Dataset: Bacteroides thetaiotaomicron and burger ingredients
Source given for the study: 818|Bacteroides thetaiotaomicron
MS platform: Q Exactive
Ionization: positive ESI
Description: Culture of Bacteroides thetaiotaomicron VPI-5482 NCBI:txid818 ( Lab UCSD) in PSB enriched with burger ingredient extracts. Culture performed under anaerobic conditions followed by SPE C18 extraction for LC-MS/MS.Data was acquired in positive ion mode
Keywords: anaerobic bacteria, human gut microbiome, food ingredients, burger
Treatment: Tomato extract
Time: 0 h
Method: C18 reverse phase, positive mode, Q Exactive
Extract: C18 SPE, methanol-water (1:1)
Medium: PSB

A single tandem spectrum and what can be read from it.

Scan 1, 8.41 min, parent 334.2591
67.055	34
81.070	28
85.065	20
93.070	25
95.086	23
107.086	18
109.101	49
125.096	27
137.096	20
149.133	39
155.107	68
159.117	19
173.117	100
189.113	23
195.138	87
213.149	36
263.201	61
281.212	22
Composition C17H36NO5+; not identified further.
Peaks:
67.055 C5H7+
81.070 C6H9+
85.065 C5H9O+
93.070 C7H9+
95.086 C7H11+
107.086 C8H11+
109.101 C8H13+
125.096 C8H13O+
137.096 C9H13O+ (C8H23NO4 lost)
149.133 C11H17+ (C6H19NO5 lost)
155.107 C9H15O2+ (C8H21NO3 lost)
159.117 C12H15+ (C5H21NO5 lost)
173.117 C9H17O3+ (C8H19NO2 lost)
189.113 C9H17O4+ (C8H19NO lost)
263.201 C17H27O2+ (H9NO3 lost)
281.212 C17H29O3+ (2 H2O + NH3 lost)
